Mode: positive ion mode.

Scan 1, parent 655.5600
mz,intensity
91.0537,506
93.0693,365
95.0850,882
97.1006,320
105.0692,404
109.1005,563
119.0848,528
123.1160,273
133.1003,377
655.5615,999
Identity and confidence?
C43H75O4+; most likely C43H76O5 as [M+H-H2O]+. No structure assigned. Class: Glycerolipids. Confidence 0.97. Observed at 27.9 min.
Assigned peaks: m/z 91.0537 C7H7+; m/z 93.0693 C7H9+; m/z 95.0850 C7H11+; m/z 97.1006 C7H13+; m/z 105.0692 C8H9+; m/z 109.1005 C8H13+; m/z 119.0848 C9H11+; m/z 123.1160 C9H15+; m/z 133.1003 C10H13+; m/z 655.5615 C43H75O4+ (precursor)

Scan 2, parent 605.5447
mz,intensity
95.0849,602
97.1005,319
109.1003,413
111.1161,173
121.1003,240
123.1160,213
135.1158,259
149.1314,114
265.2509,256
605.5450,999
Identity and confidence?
C39H73O4+; most likely C39H74O5 as [M+H-H2O]+. No structure assigned. Class: Glycerolipids. Confidence 0.95. Observed at 29.2 min.
Assigned peaks: m/z 95.0849 C7H11+; m/z 97.1005 C7H13+; m/z 109.1003 C8H13+; m/z 111.1161 C8H15+; m/z 121.1003 C9H13+; m/z 123.1160 C9H15+; m/z 135.1158 C10H15+; m/z 149.1314 C11H17+; m/z 265.2509 C18H33O+; m/z 605.5450 C39H73O4+ (precursor)

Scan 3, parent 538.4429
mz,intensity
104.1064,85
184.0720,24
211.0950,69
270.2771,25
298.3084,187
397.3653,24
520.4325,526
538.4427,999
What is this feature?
Best ion formula, uncertain: C32H60NO5+. Confidence 0.81. Observed at 30.0 min.
Assigned peaks: m/z 104.1064 C5H14NO+; m/z 211.0950 C11H15O4+; m/z 270.2771 C17H36NO+; m/z 298.3084 C19H40NO+; m/z 397.3653 C25H49O3+; m/z 520.4325 C32H58NO4+; m/z 538.4427 C32H60NO5+ (precursor)

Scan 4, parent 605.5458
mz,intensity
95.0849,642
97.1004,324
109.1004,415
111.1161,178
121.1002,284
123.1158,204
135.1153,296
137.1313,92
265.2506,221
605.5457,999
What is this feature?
C39H73O4+; most likely C39H74O5 as [M+H-H2O]+. No structure assigned. Class: Glycerolipids. Confidence 0.91. Observed at 30.2 min.
Assigned peaks: m/z 95.0849 C7H11+; m/z 97.1004 C7H13+; m/z 109.1004 C8H13+; m/z 111.1161 C8H15+; m/z 121.1002 C9H13+; m/z 123.1158 C9H15+; m/z 135.1153 C10H15+; m/z 137.1313 C10H17+; m/z 265.2506 C18H33O+; m/z 605.5457 C39H73O4+ (precursor)

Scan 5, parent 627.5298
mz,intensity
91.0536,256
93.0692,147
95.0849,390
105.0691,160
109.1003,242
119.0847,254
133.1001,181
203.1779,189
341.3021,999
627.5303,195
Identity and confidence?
C41H71O4+; most likely C41H72O5 as [M+H-H2O]+. No structure assigned. Confidence 0.95. Observed at 30.7 min.
Assigned peaks: m/z 91.0536 C7H7+; m/z 93.0692 C7H9+; m/z 95.0849 C7H11+; m/z 105.0691 C8H9+; m/z 109.1003 C8H13+; m/z 119.0847 C9H11+; m/z 133.1001 C10H13+; m/z 203.1779 C15H23+; m/z 341.3021 C21H41O3+; m/z 627.5303 C41H71O4+ (precursor)

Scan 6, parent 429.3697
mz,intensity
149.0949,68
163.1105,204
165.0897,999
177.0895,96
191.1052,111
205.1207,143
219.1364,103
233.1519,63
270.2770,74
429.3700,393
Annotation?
The ion is C29H49O2+. Class: Prenol lipids. Confidence 0.99. Observed at 32.6 min.
Assigned peaks: m/z 149.0949 C10H13O+; m/z 163.1105 C11H15O+; m/z 165.0897 C10H13O2+; m/z 177.0895 C11H13O2+; m/z 191.1052 C12H15O2+; m/z 205.1207 C13H17O2+; m/z 219.1364 C14H19O2+; m/z 233.1519 C15H21O2+; m/z 429.3700 C29H49O2+ (precursor)

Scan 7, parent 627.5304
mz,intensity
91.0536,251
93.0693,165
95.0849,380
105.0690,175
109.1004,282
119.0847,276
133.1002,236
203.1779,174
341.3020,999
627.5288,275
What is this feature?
C41H71O4+; most likely C41H72O5 as [M+H-H2O]+. No structure assigned. Class: Glycerolipids. Confidence 0.95. Observed at 34.0 min.
Assigned peaks: m/z 91.0536 C7H7+; m/z 93.0693 C7H9+; m/z 95.0849 C7H11+; m/z 105.0690 C8H9+; m/z 109.1004 C8H13+; m/z 119.0847 C9H11+; m/z 133.1002 C10H13+; m/z 203.1779 C15H23+; m/z 341.3020 C21H41O3+; m/z 627.5288 C41H71O4+ (precursor)

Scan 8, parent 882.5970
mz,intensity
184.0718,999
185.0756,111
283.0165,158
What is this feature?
PC 44:10, C52H84NO8P, [M+H]+; phosphatidylcholine by its class-specific fragments. Observed at 34.5 min.
Assigned peaks: m/z 184.0718 C5H15NO4P+

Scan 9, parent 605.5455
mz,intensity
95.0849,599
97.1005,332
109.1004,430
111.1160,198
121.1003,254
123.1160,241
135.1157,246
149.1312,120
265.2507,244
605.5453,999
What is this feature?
The ion is C39H73O4+. Class: Glycerolipids. Confidence 1.00. Observed at 34.5 min.
Assigned peaks: m/z 95.0849 C7H11+; m/z 97.1005 C7H13+; m/z 109.1004 C8H13+; m/z 111.1160 C8H15+; m/z 121.1003 C9H13+; m/z 123.1160 C9H15+; m/z 135.1157 C10H15+; m/z 149.1312 C11H17+; m/z 265.2507 C18H33O+; m/z 605.5453 C39H73O4+ (precursor)

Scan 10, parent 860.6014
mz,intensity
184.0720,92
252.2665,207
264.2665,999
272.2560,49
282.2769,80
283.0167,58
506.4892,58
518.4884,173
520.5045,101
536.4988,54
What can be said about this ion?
C46H86NO13+; most likely C46H85NO13 as [M+H]+. No structure assigned. Class: Sphingolipids. Confidence 0.99. Observed at 35.3 min.
Assigned peaks: m/z 252.2665 C17H34N+; m/z 264.2665 C18H34N+; m/z 272.2560 C16H34NO2+; m/z 282.2769 C18H36NO+; m/z 506.4892 C33H64NO2+; m/z 518.4884 C34H64NO2+; m/z 520.5045 C34H66NO2+; m/z 536.4988 C34H66NO3+

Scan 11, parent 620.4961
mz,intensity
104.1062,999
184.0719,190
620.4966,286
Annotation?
Lipid LPC O-26:1 (C34H70NO6P, [M+H]+); chains and positions are not fixed. Confidence 0.97. Observed at 35.8 min.
Assigned peaks: m/z 104.1062 C5H14NO+; m/z 184.0719 C5H15NO4P+; m/z 620.4966 C34H71NO6P+ (precursor)

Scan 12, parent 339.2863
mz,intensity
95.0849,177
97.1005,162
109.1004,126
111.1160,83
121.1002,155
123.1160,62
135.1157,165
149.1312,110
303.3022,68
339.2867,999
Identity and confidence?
The ion is C21H39O3+. Confidence 1.00. Observed at 35.8 min.
Assigned peaks: m/z 95.0849 C7H11+; m/z 97.1005 C7H13+; m/z 109.1004 C8H13+; m/z 111.1160 C8H15+; m/z 121.1002 C9H13+; m/z 123.1160 C9H15+; m/z 135.1157 C10H15+; m/z 149.1312 C11H17+; m/z 339.2867 C21H39O3+ (precursor)

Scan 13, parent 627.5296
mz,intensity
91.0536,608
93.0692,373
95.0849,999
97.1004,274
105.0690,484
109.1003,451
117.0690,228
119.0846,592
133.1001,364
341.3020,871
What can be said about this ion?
C41H71O4+; most likely C41H72O5 as [M+H-H2O]+. No structure assigned. Class: Glycerolipids. Confidence 0.94. Observed at 36.4 min.
Assigned peaks: m/z 91.0536 C7H7+; m/z 93.0692 C7H9+; m/z 95.0849 C7H11+; m/z 97.1004 C7H13+; m/z 105.0690 C8H9+; m/z 109.1003 C8H13+; m/z 117.0690 C9H9+; m/z 119.0846 C9H11+; m/z 133.1001 C10H13+; m/z 341.3020 C21H41O3+

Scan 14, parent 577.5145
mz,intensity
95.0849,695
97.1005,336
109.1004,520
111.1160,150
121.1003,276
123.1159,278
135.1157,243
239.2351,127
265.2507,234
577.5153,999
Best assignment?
The ion is C37H69O4+. Class: Glycerolipids. Confidence 1.00. Observed at 36.5 min.
Assigned peaks: m/z 95.0849 C7H11+; m/z 97.1005 C7H13+; m/z 109.1004 C8H13+; m/z 111.1160 C8H15+; m/z 121.1003 C9H13+; m/z 123.1159 C9H15+; m/z 135.1157 C10H15+; m/z 239.2351 C16H31O+; m/z 265.2507 C18H33O+; m/z 577.5153 C37H69O4+ (precursor)

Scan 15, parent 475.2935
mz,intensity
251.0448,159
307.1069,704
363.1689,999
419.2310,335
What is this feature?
C28H44O4P+; most likely C28H43O4P as [M+H]+. No structure assigned. Class: Organic phosphoric acids and derivatives. Confidence 0.99. Observed at 36.5 min.
Structure candidates for C28H43O4P [M+H]+, most likely first: 36% bis(2,4-ditert-butylphenyl) hydrogen phosphate, CC(C)(C)c1ccc(OP(=O)(O)Oc2ccc(C(C)(C)C)cc2C(C)(C)C)c(C(C)(C)C)c1; 64% something else
Assigned peaks: m/z 251.0448 C12H12O4P+; m/z 307.1069 C16H20O4P+; m/z 363.1689 C20H28O4P+; m/z 419.2310 C24H36O4P+

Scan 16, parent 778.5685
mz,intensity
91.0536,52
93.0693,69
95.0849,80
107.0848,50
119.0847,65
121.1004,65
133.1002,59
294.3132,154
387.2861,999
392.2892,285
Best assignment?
The ion is C45H81NO7P+. Class: Glycerophospholipids. Confidence 1.00. Observed at 49.6 min.
Assigned peaks: m/z 91.0536 C7H7+; m/z 93.0693 C7H9+; m/z 95.0849 C7H11+; m/z 107.0848 C8H11+; m/z 119.0847 C9H11+; m/z 121.1004 C9H13+; m/z 133.1002 C10H13+; m/z 294.3132 C20H40N+; m/z 387.2861 C25H39O3+; m/z 392.2892 C20H43NO4P+

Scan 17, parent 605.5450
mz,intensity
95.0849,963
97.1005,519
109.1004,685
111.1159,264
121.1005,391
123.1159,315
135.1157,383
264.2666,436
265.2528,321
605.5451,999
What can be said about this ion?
C39H73O4+; most likely C39H74O5 as [M+H-H2O]+. No structure assigned. Class: Glycerolipids. Confidence 0.92. Observed at 54.8 min.
Assigned peaks: m/z 95.0849 C7H11+; m/z 97.1005 C7H13+; m/z 109.1004 C8H13+; m/z 111.1159 C8H15+; m/z 121.1005 C9H13+; m/z 123.1159 C9H15+; m/z 135.1157 C10H15+; m/z 605.5451 C39H73O4+ (precursor)

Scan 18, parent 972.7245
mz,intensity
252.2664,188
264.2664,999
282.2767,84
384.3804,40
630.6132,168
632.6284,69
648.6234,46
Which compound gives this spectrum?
C54H102NO13+; most likely C54H101NO13 as [M+H]+. No structure assigned. Class: Sphingolipids. Confidence 0.99. Observed at 55.6 min.
Assigned peaks: m/z 252.2664 C17H34N+; m/z 264.2664 C18H34N+; m/z 282.2767 C18H36NO+; m/z 384.3804 C24H50NO2+; m/z 630.6132 C42H80NO2+; m/z 632.6284 C42H82NO2+; m/z 648.6234 C42H82NO3+

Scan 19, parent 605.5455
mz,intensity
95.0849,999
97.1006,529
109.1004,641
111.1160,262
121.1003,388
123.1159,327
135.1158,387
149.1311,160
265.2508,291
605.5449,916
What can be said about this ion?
C39H73O4+; most likely C39H74O5 as [M+H-H2O]+. No structure assigned. Class: Glycerolipids. Confidence 0.95. Observed at 55.9 min.
Assigned peaks: m/z 95.0849 C7H11+; m/z 97.1006 C7H13+; m/z 109.1004 C8H13+; m/z 111.1160 C8H15+; m/z 121.1003 C9H13+; m/z 123.1159 C9H15+; m/z 135.1158 C10H15+; m/z 149.1311 C11H17+; m/z 265.2508 C18H33O+; m/z 605.5449 C39H73O4+ (precursor)

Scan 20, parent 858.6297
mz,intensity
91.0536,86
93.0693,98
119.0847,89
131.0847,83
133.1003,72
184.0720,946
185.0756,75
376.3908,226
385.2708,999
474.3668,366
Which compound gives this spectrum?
The ion is C51H89NO7P+. Class: Glycerophospholipids. Confidence 0.98. Observed at 55.9 min.
Assigned peaks: m/z 91.0536 C7H7+; m/z 93.0693 C7H9+; m/z 119.0847 C9H11+; m/z 131.0847 C10H11+; m/z 133.1003 C10H13+; m/z 184.0720 C5H15NO4P+; m/z 376.3908 C26H50N+

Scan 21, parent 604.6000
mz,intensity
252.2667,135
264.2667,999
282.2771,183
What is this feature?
Cer 18:1;O2/22:0, C40H79NO3, [M+H-H2O]+; ceramide by its class-specific fragments. Observed at 58.0 min.
Assigned peaks: m/z 252.2667 C17H34N+; m/z 264.2667 C18H34N+; m/z 282.2771 C18H36NO+

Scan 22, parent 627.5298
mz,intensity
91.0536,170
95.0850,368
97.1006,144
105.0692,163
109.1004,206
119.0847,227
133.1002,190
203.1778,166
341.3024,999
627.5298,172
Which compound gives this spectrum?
C41H71O4+; most likely C41H72O5 as [M+H-H2O]+. No structure assigned. Class: Glycerolipids. Confidence 0.95. Observed at 58.6 min.
Assigned peaks: m/z 91.0536 C7H7+; m/z 95.0850 C7H11+; m/z 97.1006 C7H13+; m/z 105.0692 C8H9+; m/z 109.1004 C8H13+; m/z 119.0847 C9H11+; m/z 133.1002 C10H13+; m/z 203.1778 C15H23+; m/z 341.3024 C21H41O3+; m/z 627.5298 C41H71O4+ (precursor)

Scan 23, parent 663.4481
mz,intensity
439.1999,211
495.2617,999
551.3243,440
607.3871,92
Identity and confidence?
Neutral formula C42H63O4P ([M+H]+); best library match Tris(2,4-di-tert-butylphenyl)phosphate, SMILES CC(C)(C)c1cc(C(C)(C)C)ccc1OP(=O)(Oc1ccc(C(C)(C)C)cc1C(C)(C)C)Oc1ccc(C(C)(C)C)cc1C(C)(C)C. Belongs to Organic phosphoric acids and derivatives. Observed at 58.8 min.
Assigned peaks: m/z 439.1999 C26H32O4P+; m/z 495.2617 C30H40O4P+; m/z 551.3243 C34H48O4P+; m/z 607.3871 C38H56O4P+

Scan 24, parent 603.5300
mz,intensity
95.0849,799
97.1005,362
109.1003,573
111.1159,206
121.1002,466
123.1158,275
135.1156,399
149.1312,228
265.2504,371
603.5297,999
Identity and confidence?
C39H71O4+; most likely C39H72O5 as [M+H-H2O]+. No structure assigned. Class: Glycerolipids. Confidence 0.96. Observed at 63.0 min.
Assigned peaks: m/z 95.0849 C7H11+; m/z 97.1005 C7H13+; m/z 109.1003 C8H13+; m/z 111.1159 C8H15+; m/z 121.1002 C9H13+; m/z 123.1158 C9H15+; m/z 135.1156 C10H15+; m/z 149.1312 C11H17+; m/z 265.2504 C18H33O+; m/z 603.5297 C39H71O4+ (precursor)

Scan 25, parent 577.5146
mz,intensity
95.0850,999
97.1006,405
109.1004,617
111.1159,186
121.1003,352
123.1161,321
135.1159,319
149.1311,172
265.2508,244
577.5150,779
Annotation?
The ion is C37H69O4+. Confidence 1.00. Observed at 64.1 min.
Assigned peaks: m/z 95.0850 C7H11+; m/z 97.1006 C7H13+; m/z 109.1004 C8H13+; m/z 111.1159 C8H15+; m/z 121.1003 C9H13+; m/z 123.1161 C9H15+; m/z 135.1159 C10H15+; m/z 149.1311 C11H17+; m/z 265.2508 C18H33O+; m/z 577.5150 C37H69O4+ (precursor)

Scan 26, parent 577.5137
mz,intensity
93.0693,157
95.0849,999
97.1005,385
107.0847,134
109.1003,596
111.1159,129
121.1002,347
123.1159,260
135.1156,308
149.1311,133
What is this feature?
The ion is C37H69O4+. Confidence 1.00. Observed at 65.2 min.
Assigned peaks: m/z 93.0693 C7H9+; m/z 95.0849 C7H11+; m/z 97.1005 C7H13+; m/z 107.0847 C8H11+; m/z 109.1003 C8H13+; m/z 111.1159 C8H15+; m/z 121.1002 C9H13+; m/z 123.1159 C9H15+; m/z 135.1156 C10H15+; m/z 149.1311 C11H17+

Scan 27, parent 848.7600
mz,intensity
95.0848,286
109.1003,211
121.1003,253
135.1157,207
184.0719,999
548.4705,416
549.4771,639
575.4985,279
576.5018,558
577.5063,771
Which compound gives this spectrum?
Level 3: TG 50:2 | C53H98O6 | [M+NH4]+. Observed at 66.0 min.
Assigned peaks: m/z 95.0848 C7H11+; m/z 109.1003 C8H13+; m/z 121.1003 C9H13+; m/z 135.1157 C10H15+; m/z 575.4985 C37H67O4+

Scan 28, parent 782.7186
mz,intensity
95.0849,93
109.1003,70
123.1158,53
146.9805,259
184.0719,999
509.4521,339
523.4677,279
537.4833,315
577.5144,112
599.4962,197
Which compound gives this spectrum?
Lipid: TG 45:0 (C48H92O6, [M+NH4]+). Observed at 67.3 min.
Assigned peaks: m/z 95.0849 C7H11+; m/z 109.1003 C8H13+; m/z 123.1158 C9H15+; m/z 509.4521 C32H61O4+; m/z 523.4677 C33H63O4+; m/z 537.4833 C34H65O4+

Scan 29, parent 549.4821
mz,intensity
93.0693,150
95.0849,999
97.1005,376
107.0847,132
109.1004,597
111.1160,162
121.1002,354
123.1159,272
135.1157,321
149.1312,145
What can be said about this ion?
C35H65O4+; most likely C35H66O5 as [M+H-H2O]+. No structure assigned. Class: Glycerolipids. Confidence 0.91. Observed at 67.4 min.
Assigned peaks: m/z 93.0693 C7H9+; m/z 95.0849 C7H11+; m/z 97.1005 C7H13+; m/z 107.0847 C8H11+; m/z 109.1004 C8H13+; m/z 111.1160 C8H15+; m/z 121.1002 C9H13+; m/z 123.1159 C9H15+; m/z 135.1157 C10H15+; m/z 149.1312 C11H17+

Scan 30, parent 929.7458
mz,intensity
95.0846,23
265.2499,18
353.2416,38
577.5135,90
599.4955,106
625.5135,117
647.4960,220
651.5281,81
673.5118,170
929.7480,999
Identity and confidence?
Best ion formula, uncertain: C59H102NaO6+. Observed at 67.5 min.
Assigned peaks: m/z 95.0846 C7H11+; m/z 353.2416 C22H34NaO2+; m/z 673.5118 C43H70NaO4+; m/z 929.7480 C59H102NaO6+ (precursor)

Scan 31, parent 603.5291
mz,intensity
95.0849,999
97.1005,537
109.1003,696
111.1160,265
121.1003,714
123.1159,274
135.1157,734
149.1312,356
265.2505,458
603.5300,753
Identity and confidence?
C39H71O4+; most likely C39H72O5 as [M+H-H2O]+. No structure assigned. Class: Glycerolipids. Confidence 0.96. Observed at 67.5 min.
Assigned peaks: m/z 95.0849 C7H11+; m/z 97.1005 C7H13+; m/z 109.1003 C8H13+; m/z 111.1160 C8H15+; m/z 121.1003 C9H13+; m/z 123.1159 C9H15+; m/z 135.1157 C10H15+; m/z 149.1312 C11H17+; m/z 265.2505 C18H33O+; m/z 603.5300 C39H71O4+ (precursor)

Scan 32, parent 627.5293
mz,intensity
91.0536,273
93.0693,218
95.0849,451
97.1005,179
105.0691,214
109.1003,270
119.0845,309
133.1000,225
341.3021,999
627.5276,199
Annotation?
C41H71O4+; most likely C41H72O5 as [M+H-H2O]+. No structure assigned. Class: Glycerolipids. Confidence 0.95. Observed at 69.0 min.
Assigned peaks: m/z 91.0536 C7H7+; m/z 93.0693 C7H9+; m/z 95.0849 C7H11+; m/z 97.1005 C7H13+; m/z 105.0691 C8H9+; m/z 109.1003 C8H13+; m/z 119.0845 C9H11+; m/z 133.1000 C10H13+; m/z 341.3021 C21H41O3+; m/z 627.5276 C41H71O4+ (precursor)

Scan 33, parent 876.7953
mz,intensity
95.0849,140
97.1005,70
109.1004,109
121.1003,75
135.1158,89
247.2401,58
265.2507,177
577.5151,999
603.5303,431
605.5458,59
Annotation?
[M+NH4]+ of TG 52:2, C55H102O6 (rule-based lipid annotation). Observed at 69.2 min.
Assigned peaks: m/z 95.0849 C7H11+; m/z 97.1005 C7H13+; m/z 109.1004 C8H13+; m/z 121.1003 C9H13+; m/z 135.1158 C10H15+; m/z 247.2401 C18H31+; m/z 265.2507 C18H33O+; m/z 577.5151 C37H69O4+; m/z 603.5303 C39H71O4+; m/z 605.5458 C39H73O4+

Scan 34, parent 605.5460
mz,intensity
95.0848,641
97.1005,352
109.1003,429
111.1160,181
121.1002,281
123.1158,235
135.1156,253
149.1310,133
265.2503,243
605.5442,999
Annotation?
The ion is C39H73O4+. Class: Glycerolipids. Confidence 1.00. Observed at 74.4 min.
Assigned peaks: m/z 95.0848 C7H11+; m/z 97.1005 C7H13+; m/z 109.1003 C8H13+; m/z 111.1160 C8H15+; m/z 121.1002 C9H13+; m/z 123.1158 C9H15+; m/z 135.1156 C10H15+; m/z 149.1310 C11H17+; m/z 265.2503 C18H33O+; m/z 605.5442 C39H73O4+ (precursor)

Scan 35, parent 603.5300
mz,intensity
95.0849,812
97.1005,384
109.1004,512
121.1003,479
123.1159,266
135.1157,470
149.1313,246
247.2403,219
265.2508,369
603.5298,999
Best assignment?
C39H71O4+; most likely C39H72O5 as [M+H-H2O]+. No structure assigned. Class: Glycerolipids. Confidence 0.96. Observed at 74.6 min.
Assigned peaks: m/z 95.0849 C7H11+; m/z 97.1005 C7H13+; m/z 109.1004 C8H13+; m/z 121.1003 C9H13+; m/z 123.1159 C9H15+; m/z 135.1157 C10H15+; m/z 149.1313 C11H17+; m/z 247.2403 C18H31+; m/z 265.2508 C18H33O+; m/z 603.5298 C39H71O4+ (precursor)

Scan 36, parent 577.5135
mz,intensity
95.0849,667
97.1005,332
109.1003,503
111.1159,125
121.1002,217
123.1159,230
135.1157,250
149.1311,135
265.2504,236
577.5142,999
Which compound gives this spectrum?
The ion is C37H69O4+. Class: Glycerolipids. Confidence 1.00. Observed at 77.1 min.
Assigned peaks: m/z 95.0849 C7H11+; m/z 97.1005 C7H13+; m/z 109.1003 C8H13+; m/z 111.1159 C8H15+; m/z 121.1002 C9H13+; m/z 123.1159 C9H15+; m/z 135.1157 C10H15+; m/z 149.1311 C11H17+; m/z 265.2504 C18H33O+; m/z 577.5142 C37H69O4+ (precursor)

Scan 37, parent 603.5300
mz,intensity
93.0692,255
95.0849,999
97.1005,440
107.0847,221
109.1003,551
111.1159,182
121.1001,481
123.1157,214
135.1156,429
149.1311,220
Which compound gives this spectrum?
C39H71O4+; most likely C39H72O5 as [M+H-H2O]+. No structure assigned. Class: Glycerolipids. Confidence 0.94. Observed at 77.2 min.
Assigned peaks: m/z 93.0692 C7H9+; m/z 95.0849 C7H11+; m/z 97.1005 C7H13+; m/z 107.0847 C8H11+; m/z 109.1003 C8H13+; m/z 111.1159 C8H15+; m/z 121.1001 C9H13+; m/z 123.1157 C9H15+; m/z 135.1156 C10H15+; m/z 149.1311 C11H17+

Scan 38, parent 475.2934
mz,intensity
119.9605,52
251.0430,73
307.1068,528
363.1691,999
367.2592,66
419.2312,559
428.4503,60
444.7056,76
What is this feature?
C28H44O4P+; most likely C28H43O4P as [M+H]+. No structure assigned. Class: Organic phosphoric acids and derivatives. Confidence 0.98. Observed at 77.3 min.
Structure candidates for C28H43O4P [M+H]+, most likely first: 35% bis(2,4-ditert-butylphenyl) hydrogen phosphate, CC(C)(C)c1ccc(OP(=O)(O)Oc2ccc(C(C)(C)C)cc2C(C)(C)C)c(C(C)(C)C)c1; 65% something else
Assigned peaks: m/z 307.1068 C16H20O4P+; m/z 363.1691 C20H28O4P+; m/z 419.2312 C24H36O4P+

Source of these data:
Species: Homo sapiens
MS platform: LTQ Orbitrap Velos
Preparation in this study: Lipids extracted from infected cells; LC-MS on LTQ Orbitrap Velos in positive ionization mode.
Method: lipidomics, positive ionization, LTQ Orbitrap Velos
Dose: MOI 5
Treatment: mock infection
Material: cells
Strain: 2B4
Time: 72 h post-infection
Project: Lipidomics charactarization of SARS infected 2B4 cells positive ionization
Keywords: proteomics
